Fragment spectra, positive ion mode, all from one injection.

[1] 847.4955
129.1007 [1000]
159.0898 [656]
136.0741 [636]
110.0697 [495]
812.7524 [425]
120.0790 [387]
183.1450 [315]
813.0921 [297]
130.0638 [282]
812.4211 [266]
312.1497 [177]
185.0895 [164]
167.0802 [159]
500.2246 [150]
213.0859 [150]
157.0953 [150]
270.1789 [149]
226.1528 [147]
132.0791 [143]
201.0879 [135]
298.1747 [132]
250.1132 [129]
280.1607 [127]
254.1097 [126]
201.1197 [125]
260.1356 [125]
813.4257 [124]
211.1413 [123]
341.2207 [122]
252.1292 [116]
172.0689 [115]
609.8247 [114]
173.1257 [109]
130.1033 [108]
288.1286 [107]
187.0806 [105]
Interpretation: Unassigned. tR 398 s.

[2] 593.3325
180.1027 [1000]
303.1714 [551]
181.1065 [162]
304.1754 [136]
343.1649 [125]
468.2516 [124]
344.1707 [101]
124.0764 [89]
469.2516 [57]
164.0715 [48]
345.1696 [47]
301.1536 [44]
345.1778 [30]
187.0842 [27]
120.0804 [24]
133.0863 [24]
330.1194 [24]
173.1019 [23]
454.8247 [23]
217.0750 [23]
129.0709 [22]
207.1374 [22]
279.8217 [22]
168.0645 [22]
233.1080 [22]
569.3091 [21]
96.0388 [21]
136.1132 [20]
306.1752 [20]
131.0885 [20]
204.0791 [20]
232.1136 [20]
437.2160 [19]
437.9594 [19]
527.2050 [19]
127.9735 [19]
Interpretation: C33H45N4O6+; most likely C33H44N4O6 as [M+H]+. No structure assigned. Likely class: Tetrapyrroles and derivatives. (p = 0.96). tR 424 s.
Fragment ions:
- 469.2516 C30H33N2O3+
- 343.1649 C19H23N2O4+
- 303.1714 C17H23N2O3+
- 180.1027 C10H14NO2+
- 164.0715 C9H10NO2+
- 124.0764 C7H10NO+
Ranked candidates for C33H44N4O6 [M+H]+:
- Urobilinogen, CCC1=C(C)C(Cc2[nH]c(Cc3[nH]c(CC4NC(=O)C(C)=C4CC)c(C)c3CCC(=O)O)c(CCC(=O)O)c2C)NC1=O, p=47%
- CCC1=C(C)C(Cc2[nH]c(Cc3[nH]c(CC4NC(=O)C(CC)=C4C)c(C)c3CCC(=O)O)c(CCC(=O)O)c2C)NC1=O, p=14%
- other, p=39%

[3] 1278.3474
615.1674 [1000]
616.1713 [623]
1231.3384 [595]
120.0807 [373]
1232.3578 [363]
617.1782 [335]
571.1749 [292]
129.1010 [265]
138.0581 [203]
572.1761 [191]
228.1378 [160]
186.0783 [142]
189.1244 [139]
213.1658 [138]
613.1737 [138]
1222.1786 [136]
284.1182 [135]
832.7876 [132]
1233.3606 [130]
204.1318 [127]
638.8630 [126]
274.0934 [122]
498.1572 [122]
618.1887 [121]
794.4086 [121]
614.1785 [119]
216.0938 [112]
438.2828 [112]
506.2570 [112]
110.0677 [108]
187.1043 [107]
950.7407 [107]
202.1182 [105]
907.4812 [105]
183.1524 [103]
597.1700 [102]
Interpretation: Unknown. tR 457 s.

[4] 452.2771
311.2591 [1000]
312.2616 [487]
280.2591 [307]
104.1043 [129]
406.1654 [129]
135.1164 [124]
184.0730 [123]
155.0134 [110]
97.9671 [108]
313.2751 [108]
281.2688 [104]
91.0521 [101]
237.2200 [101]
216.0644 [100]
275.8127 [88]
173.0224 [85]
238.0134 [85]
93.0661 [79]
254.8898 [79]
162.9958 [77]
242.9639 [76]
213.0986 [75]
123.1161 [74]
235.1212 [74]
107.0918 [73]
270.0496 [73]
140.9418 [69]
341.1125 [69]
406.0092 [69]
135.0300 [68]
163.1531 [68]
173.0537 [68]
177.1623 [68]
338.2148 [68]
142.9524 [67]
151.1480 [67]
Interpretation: Ion formula C21H43NO7P+; adduct and structure open. Likely class: Glycerophospholipids. (p = 0.99). tR 493 s.
Fragment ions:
- 313.2751 C19H37O3+
- 311.2591 C19H35O3+
- 237.2200 C16H29O+
- 184.0730 C5H15NO4P+
- 151.1480 C11H19+
- 142.9524 C4O4P+
- 135.1164 C10H15+
- 123.1161 C9H15+

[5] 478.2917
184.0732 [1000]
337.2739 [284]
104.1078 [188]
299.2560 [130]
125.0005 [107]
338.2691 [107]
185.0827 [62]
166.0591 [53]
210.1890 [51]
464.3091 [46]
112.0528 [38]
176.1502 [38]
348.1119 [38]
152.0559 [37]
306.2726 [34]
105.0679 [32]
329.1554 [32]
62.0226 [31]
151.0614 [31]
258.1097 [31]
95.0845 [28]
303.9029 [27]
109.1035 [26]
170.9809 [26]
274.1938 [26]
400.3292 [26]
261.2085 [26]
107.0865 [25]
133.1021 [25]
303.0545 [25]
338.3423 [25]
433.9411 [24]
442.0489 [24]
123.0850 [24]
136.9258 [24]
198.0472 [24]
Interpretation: Ion formula C23H45NO7P+; adduct and structure open. Likely class: Glycerophospholipids. (p = 1.00). tR 504 s.
Fragment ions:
- 338.2691 C20H36NO3+
- 337.2739 C21H37O3+
- 299.2560 C18H35O3+
- 184.0732 C5H15NO4P+
- 125.0005 C2H6O4P+
- 104.1078 C5H14NO+

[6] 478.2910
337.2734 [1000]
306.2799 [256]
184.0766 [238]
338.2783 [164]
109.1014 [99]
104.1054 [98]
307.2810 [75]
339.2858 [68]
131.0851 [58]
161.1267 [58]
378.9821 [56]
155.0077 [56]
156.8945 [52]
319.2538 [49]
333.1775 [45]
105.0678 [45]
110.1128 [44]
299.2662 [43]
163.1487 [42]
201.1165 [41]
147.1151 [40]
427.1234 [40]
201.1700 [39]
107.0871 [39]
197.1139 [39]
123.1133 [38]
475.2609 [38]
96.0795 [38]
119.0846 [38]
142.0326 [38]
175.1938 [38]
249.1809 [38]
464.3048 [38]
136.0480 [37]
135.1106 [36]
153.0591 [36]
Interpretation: Ion formula C23H45NO7P+; adduct and structure open. Likely class: Glycerophospholipids. (p = 0.99). tR 510 s.
Fragment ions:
- 337.2734 C21H37O3+
- 306.2799 C20H36NO+
- 184.0766 C12H10NO+
- 163.1487 C12H19+
- 131.0851 C10H11+
- 109.1014 C8H13+

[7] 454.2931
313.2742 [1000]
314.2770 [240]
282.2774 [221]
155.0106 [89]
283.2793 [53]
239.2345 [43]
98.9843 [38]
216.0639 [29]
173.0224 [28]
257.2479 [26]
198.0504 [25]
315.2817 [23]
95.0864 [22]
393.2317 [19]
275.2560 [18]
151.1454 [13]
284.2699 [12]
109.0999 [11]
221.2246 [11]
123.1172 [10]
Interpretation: Fragments are those of a lysophosphatidylethanolamine. Mass fits LPE 16:0, C21H44NO7P, as [M+H]+. tR 524 s.
Fragment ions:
- 313.2742 C19H37O3+
- 282.2774 C18H36NO+
- 155.0106 C3H8O5P+

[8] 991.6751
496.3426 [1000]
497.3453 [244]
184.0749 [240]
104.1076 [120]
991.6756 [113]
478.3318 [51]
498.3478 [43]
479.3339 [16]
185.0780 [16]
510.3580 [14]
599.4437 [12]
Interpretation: Ion formula C48H101N2O14P2+; adduct and structure open. Likely class: Glycerophospholipids. (p = 0.98). tR 526 s.
Fragment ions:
- 991.6756 C48H101N2O14P2+ precursor
- 104.1076 C5H14NO+

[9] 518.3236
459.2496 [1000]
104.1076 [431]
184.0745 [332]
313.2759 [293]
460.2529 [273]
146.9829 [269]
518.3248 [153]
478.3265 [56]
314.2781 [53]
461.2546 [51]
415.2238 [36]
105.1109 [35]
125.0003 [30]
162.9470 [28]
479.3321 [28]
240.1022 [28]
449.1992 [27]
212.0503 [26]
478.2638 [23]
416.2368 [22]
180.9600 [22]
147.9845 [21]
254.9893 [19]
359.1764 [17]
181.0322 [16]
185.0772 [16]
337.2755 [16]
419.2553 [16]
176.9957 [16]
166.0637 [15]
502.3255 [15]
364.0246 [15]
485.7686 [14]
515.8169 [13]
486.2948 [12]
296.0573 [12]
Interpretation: Lipid LPC 16:0 (C24H50NO7P, [M+Na]+); chains and positions are not fixed. (p = 0.94). tR 526 s.
Fragment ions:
- 518.3248 C24H50NNaO7P+ precursor
- 459.2496 C21H41NaO7P+ loss of C3H9N
- 313.2759 C19H37O3+
- 146.9829 C2H5NaO4P+
- 104.1076 C5H14NO+

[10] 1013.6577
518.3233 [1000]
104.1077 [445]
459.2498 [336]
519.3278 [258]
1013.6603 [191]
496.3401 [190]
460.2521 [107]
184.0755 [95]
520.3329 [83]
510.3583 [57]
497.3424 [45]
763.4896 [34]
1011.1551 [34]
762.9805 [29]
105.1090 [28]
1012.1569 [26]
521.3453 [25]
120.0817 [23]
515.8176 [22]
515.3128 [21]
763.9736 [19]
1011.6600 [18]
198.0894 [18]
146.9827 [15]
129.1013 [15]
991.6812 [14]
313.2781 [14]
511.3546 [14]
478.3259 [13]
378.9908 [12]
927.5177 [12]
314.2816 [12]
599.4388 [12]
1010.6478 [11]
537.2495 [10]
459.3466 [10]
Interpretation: Ion formula C48H100N2NaO14P2+; adduct and structure open. Likely class: Glycerophospholipids. (p = 0.99). tR 526 s.
Fragment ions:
- 1013.6603 C48H100N2NaO14P2+ precursor
- 184.0755 C12H10NO+
- 104.1077 C5H14NO+

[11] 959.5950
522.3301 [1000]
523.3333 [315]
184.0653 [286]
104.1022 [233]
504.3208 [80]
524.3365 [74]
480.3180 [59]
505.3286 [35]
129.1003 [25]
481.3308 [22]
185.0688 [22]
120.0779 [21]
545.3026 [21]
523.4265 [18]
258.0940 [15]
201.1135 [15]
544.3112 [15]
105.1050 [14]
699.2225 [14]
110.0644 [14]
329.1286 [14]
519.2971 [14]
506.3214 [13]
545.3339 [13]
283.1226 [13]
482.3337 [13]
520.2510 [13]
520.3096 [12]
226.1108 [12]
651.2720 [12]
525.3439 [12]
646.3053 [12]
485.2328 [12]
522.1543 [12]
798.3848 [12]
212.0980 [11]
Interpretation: Unknown. tR 541 s.

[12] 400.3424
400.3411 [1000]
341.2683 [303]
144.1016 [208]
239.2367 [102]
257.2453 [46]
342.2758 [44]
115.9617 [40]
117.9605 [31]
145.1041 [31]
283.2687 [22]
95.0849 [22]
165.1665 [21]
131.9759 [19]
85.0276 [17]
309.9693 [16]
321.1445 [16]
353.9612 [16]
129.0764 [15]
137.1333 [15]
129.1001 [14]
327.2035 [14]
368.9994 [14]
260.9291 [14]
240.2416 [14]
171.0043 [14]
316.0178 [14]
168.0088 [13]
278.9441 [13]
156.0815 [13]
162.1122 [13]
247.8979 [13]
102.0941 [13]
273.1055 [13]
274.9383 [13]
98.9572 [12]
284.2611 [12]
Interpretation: Ion formula C23H46NO4+; adduct and structure open. Likely class: Fatty Acyls. (p = 0.99). tR 548 s.
Fragment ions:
- 400.3411 C23H46NO4+ precursor
- 341.2683 C20H37O4+ loss of C3H9N
- 284.2611 C17H34NO2+
- 239.2367 C16H31O+
- 162.1122 C7H16NO3+
- 144.1016 C7H14NO2+
- 137.1333 C10H17+
- 95.0849 C7H11+
- 85.0276 C4H5O2+

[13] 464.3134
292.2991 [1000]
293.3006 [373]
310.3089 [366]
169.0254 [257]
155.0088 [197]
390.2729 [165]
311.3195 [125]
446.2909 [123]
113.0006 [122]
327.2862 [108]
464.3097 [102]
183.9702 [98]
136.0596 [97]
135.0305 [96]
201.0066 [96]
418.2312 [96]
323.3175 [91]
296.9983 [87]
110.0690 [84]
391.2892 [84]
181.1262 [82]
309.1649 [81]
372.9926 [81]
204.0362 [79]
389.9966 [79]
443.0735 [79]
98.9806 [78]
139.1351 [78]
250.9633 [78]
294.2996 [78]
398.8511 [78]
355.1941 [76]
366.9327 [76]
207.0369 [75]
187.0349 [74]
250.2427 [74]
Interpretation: Ion formula C23H47NO6P+; adduct and structure open. Likely class: Glycerophospholipids. (p = 0.94). tR 550 s.
Fragment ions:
- 464.3097 C23H47NO6P+ precursor
- 310.3089 C20H40NO+
- 292.2991 C20H38N+
- 169.0254 C4H10O5P+
- 113.0006 CH6O4P+

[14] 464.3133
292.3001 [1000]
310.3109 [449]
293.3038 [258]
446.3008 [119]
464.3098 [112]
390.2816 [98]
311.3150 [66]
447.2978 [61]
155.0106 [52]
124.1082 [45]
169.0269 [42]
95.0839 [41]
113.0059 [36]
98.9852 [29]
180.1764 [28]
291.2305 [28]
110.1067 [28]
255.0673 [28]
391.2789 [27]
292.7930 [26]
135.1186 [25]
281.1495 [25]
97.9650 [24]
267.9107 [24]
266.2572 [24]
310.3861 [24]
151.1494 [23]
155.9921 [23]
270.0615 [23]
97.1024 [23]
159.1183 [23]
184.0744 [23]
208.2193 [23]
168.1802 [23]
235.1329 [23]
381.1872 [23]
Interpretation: [M+H]+ of C23H46NO6P. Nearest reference: LPE O-18:2; the fit is partial. Compound class: ether lysophosphatidylethanolamine. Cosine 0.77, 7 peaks. tR 551 s.
Fragment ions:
- 464.3098 C23H47NO6P+ precursor
- 446.3008 C23H45NO5P+ loss of H2O
- 310.3109 C20H40NO+
- 292.3001 C20H38N+
- 155.0106 C3H8O5P+

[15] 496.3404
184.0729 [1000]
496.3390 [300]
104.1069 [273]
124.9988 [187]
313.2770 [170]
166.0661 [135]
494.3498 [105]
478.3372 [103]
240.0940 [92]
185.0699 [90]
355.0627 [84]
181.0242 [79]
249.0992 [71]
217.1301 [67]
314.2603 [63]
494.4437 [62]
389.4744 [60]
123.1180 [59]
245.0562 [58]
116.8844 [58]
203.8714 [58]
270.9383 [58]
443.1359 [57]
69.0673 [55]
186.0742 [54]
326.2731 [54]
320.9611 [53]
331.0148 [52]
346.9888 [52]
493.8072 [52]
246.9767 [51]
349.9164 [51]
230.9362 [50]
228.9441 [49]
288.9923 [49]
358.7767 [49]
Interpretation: Level 3: LPC 16:0 | C24H50NO7P | [M+H]+. Branching and the place of the chain on the backbone are not determined. tR 559 s.
Fragment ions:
- 496.3390 C24H51NO7P+ precursor
- 245.0562 C10H14O5P+
- 184.0729 C5H15NO4P+
- 166.0661 C12H8N+
- 124.9988 C2H6O4P+
- 123.1180 C9H15+
- 104.1069 C5H14NO+

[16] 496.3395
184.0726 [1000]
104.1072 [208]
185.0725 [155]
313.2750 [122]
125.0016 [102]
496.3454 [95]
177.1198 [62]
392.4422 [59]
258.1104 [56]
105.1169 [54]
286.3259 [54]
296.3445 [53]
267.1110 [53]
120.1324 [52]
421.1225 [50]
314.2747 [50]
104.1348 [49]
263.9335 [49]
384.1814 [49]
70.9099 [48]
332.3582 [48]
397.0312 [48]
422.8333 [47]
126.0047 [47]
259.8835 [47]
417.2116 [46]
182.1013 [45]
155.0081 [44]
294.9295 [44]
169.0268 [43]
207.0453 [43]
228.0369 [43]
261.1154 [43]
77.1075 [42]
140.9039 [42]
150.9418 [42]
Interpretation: lysophosphatidylcholine; LPC 16:0; C24H50NO7P; [M+H]+. tR 561 s.
Fragment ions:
- 496.3454 C24H51NO7P+ precursor
- 313.2750 C19H37O3+
- 258.1104 C8H21NO6P+
- 184.0726 C5H15NO4P+
- 169.0268 C4H10O5P+
- 150.9418 C2O6P+
- 104.1072 C5H14NO+

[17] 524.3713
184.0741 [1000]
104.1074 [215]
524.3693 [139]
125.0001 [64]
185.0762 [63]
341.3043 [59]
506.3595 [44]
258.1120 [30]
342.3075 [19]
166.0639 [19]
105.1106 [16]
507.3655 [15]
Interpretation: Level 3: LPC 18:0 | C26H54NO7P | [M+H]+. The spectrum gives chain length, not branching or attachment site. tR 573 s.
Fragment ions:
- 524.3693 C26H55NO7P+ precursor
- 506.3595 C26H53NO6P+ loss of H2O
- 341.3043 C21H41O3+
- 184.0741 C5H15NO4P+
- 125.0001 C2H6O4P+
- 104.1074 C5H14NO+

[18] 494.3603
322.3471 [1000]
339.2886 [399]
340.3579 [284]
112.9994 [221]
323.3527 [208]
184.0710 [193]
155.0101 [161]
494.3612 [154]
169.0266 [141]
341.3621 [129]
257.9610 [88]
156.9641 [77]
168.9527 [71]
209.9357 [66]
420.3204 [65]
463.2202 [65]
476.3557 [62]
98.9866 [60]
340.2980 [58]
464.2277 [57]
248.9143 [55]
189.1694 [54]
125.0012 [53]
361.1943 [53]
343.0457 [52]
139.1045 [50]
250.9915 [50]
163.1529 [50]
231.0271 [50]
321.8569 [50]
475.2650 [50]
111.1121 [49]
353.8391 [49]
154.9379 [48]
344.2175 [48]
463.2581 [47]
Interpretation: Ion formula C25H53NO6P+; adduct and structure open. (p = 0.93). tR 631 s.
Fragment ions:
- 494.3612 C25H53NO6P+ precursor
- 344.2175 C14H35NO6P+
- 340.3579 C22H46NO+
- 339.2886 C21H39O3+
- 322.3471 C22H44N+
- 169.0266 C4H10O5P+
- 155.0101 C3H8O5P+
- 125.0012 C2H6O4P+
- 112.9994 CH6O4P+

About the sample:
Sample origin: Homo sapiens
Mass spectrometer: maXis
Study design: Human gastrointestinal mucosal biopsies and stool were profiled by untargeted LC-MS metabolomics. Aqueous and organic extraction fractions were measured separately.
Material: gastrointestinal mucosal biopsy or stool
Method: aqueous extract, maXis
Project: Human dataset
